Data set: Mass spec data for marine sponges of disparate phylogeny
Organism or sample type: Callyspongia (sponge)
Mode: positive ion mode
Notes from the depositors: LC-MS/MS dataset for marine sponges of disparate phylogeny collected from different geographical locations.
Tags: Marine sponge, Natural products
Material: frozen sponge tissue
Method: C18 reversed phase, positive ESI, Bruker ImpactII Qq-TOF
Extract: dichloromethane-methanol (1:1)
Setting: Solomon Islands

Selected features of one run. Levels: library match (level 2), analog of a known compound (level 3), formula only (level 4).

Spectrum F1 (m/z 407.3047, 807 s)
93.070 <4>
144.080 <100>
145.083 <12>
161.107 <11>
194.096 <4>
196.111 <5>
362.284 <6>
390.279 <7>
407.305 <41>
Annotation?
Likely formula C27H38N2O ([M+H]+, ion C27H39N2O+). Confidence 0.97.

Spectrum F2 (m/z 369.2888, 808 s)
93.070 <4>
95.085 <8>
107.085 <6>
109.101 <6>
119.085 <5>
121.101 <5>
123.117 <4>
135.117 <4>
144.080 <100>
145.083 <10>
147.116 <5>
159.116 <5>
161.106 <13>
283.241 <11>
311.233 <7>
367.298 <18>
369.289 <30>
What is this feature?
Peaks explained: 283.241 C21H31+, 144.080 C10H10N+, 95.085 C7H11+. Likely formula C24H36N2O ([M+H]+, ion C24H37N2O+). Class: Indoles and derivatives. Confidence 0.86.

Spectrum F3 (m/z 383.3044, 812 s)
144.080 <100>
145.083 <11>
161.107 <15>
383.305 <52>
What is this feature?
Fragment formulas: 161.107 C10H13N2+, 144.080 C10H10N+. Ion formula C25H39N2O+; adduct and structure open. Class: Indoles and derivatives. Confidence 1.00.

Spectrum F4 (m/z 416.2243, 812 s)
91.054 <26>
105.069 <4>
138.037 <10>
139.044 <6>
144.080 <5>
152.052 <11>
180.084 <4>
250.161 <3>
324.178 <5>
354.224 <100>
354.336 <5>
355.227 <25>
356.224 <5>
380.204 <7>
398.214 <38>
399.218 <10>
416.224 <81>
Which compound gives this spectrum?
Fragments: 398.214 C24H32NO2S+, 354.224 C23H32NS+, 152.052 C8H10NS+, 91.054 C7H7+. Likely formula C24H33NO3S ([M+H]+, ion C24H34NO3S+). Confidence 0.94.

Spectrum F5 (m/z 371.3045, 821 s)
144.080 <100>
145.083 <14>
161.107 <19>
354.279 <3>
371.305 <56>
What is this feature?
Losses: H3N (ammonia) to 354.279. tryptamine-C14:0, C24H38N2O, [M+H]+, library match (level 2). SMILES CCCCCCCCCCCCCC(=O)NCCc1c[nH]c2ccccc12 Chain, branch and double-bond positions are not determined.

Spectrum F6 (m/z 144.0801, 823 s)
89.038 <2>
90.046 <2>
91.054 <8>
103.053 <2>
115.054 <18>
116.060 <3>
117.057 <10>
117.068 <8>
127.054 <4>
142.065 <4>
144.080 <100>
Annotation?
Assigned ions: 127.054 C10H7+, 115.054 C9H7+, 103.053 C8H7+, 91.054 C7H7+, 89.038 C7H5+. Ion formula C10H10N+; adduct and structure open. Confidence 1.00.

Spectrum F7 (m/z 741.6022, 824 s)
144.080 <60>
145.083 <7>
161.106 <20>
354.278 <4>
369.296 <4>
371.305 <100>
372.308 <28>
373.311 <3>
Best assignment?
Fragment formulas: 371.305 C24H39N2O+, 144.080 C10H10N+. Ion formula C48H77N4O2+; adduct and structure open. Confidence 1.00.

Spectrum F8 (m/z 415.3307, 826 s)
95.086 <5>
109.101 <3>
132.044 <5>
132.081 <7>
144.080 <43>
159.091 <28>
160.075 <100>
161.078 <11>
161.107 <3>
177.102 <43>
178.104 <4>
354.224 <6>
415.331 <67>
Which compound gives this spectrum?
Fragments: 177.102 C10H13N2O+, 160.075 C10H10NO+, 159.091 C10H11N2+, 144.080 C10H10N+. Ion formula C26H43N2O2+; adduct and structure open. Confidence 1.00.

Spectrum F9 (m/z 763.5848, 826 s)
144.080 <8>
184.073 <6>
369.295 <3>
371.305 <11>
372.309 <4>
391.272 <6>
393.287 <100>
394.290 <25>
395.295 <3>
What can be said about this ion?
Ion formula C48H76N4NaO2+; adduct and structure open. Another ion of the same compound would help confirm this. Confidence 0.94.

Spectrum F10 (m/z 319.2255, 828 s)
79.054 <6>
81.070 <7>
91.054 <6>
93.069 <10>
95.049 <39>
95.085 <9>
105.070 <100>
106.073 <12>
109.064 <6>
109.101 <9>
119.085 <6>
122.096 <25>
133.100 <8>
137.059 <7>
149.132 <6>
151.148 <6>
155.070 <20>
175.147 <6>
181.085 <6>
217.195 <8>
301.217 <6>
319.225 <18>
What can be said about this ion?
Fragments: 155.070 C8H11O3+, 105.070 C8H9+, 95.049 C6H7O+. Ion formula C20H31O3+; adduct and structure open. Confidence 0.99.

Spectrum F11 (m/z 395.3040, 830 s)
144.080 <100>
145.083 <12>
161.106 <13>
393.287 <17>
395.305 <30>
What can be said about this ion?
Main product ions: 161.106 C10H13N2+, 144.080 C10H10N+. Likely formula C26H38N2O ([M+H]+, ion C26H39N2O+). Confidence 0.85.

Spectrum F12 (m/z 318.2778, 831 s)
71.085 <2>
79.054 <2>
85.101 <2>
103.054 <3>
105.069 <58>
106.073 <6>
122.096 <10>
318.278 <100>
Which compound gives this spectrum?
Assigned ions: 122.096 C8H12N+, 105.069 C8H9+. Ion formula C21H36NO+; adduct and structure open. Confidence 1.00.

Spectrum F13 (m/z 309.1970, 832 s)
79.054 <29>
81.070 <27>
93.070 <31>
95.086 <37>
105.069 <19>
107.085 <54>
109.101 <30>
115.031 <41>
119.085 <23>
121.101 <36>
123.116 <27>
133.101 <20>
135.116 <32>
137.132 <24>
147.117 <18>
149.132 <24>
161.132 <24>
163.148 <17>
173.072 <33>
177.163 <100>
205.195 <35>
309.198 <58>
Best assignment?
Assigned ions: 205.195 C15H25+, 177.163 C13H21+, 121.101 C9H13+, 115.031 C6H8Cl+, 107.085 C8H11+, 95.086 C7H11+. Formula only (level 4): ion C19H30ClO+; adduct uncertain.

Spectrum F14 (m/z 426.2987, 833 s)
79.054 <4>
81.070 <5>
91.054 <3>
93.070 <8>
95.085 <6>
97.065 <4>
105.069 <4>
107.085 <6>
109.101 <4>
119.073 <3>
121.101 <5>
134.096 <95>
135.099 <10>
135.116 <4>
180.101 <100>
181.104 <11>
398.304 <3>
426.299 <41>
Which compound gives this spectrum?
Fragment formulas: 180.101 C10H14NO2+, 134.096 C9H12N+, 93.070 C7H9+. Ion formula C27H40NO3+; adduct and structure open. Confidence 0.99.

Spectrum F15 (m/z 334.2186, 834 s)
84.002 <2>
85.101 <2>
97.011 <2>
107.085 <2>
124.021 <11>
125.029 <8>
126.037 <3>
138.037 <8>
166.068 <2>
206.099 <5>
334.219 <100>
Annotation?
Fragment formulas: 138.037 C7H8NS+, 124.021 C6H6NS+. Tentative composition C20H32NOS+. Confidence 0.68.

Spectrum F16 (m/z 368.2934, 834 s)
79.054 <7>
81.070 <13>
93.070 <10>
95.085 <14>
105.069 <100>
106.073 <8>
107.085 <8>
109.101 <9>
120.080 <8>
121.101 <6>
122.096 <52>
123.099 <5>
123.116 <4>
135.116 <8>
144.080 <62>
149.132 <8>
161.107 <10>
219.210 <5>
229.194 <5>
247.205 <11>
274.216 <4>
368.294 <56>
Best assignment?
Assigned ions: 144.080 C10H10N+, 105.069 C8H9+. Ion formula C25H38NO+; adduct and structure open. Confidence 0.98.

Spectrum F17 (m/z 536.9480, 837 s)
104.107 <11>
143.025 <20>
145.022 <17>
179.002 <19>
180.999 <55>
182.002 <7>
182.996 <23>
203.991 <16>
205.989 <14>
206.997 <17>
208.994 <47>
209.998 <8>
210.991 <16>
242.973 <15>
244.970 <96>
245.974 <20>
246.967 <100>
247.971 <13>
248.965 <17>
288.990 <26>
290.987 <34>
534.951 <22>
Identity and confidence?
Unknown.

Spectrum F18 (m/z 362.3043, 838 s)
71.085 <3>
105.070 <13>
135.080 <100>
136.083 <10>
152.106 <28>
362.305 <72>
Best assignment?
Peaks explained: 152.106 C9H14NO+, 135.080 C9H11O+, 105.070 C8H9+. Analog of phenylethylamide 331 (CCCCCCCCCCCCCC(=O)NCCc1ccccc1); mass difference +30.0106, +CH2O. 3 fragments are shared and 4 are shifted. That gives C23H39NO2 ([M+H]+).

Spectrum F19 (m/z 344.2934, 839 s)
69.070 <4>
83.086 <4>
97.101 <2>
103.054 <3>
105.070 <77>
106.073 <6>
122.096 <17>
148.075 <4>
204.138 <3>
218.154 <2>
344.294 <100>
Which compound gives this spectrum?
Fragment formulas: 148.075 C9H10NO+, 122.096 C8H12N+, 105.070 C8H9+. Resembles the [M+H]+ spectrum of FA 18:1 amide of phenethylamine (m/z 386.3417); the precursor differs by -C3H6. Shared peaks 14, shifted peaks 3. So [M+H]+ of C23H37NO. Probably C3H6 fewer (shorter chain); the site is not known. The scaffold is a hypothesis.

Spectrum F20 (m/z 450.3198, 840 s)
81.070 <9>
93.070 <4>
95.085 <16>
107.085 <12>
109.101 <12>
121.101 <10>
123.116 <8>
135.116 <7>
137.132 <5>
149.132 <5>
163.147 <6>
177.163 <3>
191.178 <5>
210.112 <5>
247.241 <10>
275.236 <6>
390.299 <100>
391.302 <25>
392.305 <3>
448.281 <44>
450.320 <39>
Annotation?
Assigned ions: 390.299 C24H40NO3+, 109.101 C8H13+, 95.085 C7H11+. Ion formula C26H44NO5+; adduct and structure open. Confidence 0.99.

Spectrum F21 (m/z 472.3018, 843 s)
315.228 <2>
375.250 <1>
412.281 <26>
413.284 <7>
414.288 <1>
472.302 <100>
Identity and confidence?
Likely formula C26H43NO5 ([M+Na]+, ion C26H43NNaO5+). Confidence 0.98.

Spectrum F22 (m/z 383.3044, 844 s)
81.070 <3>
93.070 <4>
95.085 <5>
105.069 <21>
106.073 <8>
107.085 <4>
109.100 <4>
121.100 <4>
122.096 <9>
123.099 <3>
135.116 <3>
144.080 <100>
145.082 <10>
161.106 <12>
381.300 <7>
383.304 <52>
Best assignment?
Main product ions: 161.106 C10H13N2+, 144.080 C10H10N+, 122.096 C8H12N+, 105.069 C8H9+, 95.085 C7H11+, 93.070 C7H9+. Likely formula C25H38N2O ([M+H]+, ion C25H39N2O+). Confidence 0.93.

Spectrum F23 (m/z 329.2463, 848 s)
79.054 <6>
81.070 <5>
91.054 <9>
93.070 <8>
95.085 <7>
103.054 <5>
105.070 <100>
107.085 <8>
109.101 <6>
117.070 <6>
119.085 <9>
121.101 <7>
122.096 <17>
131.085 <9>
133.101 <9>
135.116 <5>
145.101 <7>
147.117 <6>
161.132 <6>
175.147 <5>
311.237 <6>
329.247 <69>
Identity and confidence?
Main product ions: 105.070 C8H9+, 91.054 C7H7+. Ion formula C22H33O2+; adduct and structure open. Class: Fatty Acyls. Confidence 1.00.

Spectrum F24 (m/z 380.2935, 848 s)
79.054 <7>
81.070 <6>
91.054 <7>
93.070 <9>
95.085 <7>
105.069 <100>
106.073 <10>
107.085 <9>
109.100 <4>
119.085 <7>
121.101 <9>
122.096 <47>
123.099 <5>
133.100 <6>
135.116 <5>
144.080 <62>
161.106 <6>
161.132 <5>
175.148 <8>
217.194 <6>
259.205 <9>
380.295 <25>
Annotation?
Main product ions: 122.096 C8H12N+, 105.069 C8H9+, 93.070 C7H9+. [M+H]+ of C26H37NO. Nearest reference: FA 18:4 amide of phenethylamine; the fit is partial.

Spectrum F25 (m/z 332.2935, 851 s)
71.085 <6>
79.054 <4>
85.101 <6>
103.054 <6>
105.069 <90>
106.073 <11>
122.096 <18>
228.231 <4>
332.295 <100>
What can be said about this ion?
Assigned ions: 122.096 C8H12N+, 105.069 C8H9+. Likely formula C22H37NO ([M+H]+, ion C22H38NO+). Confidence 0.96.
Possible structures for C22H37NO [M+H]+ (probability): 0.30 phenylethylamide 331, CCCCCCCCCCCCCC(=O)NCCc1ccccc1 | 0.70 not listed
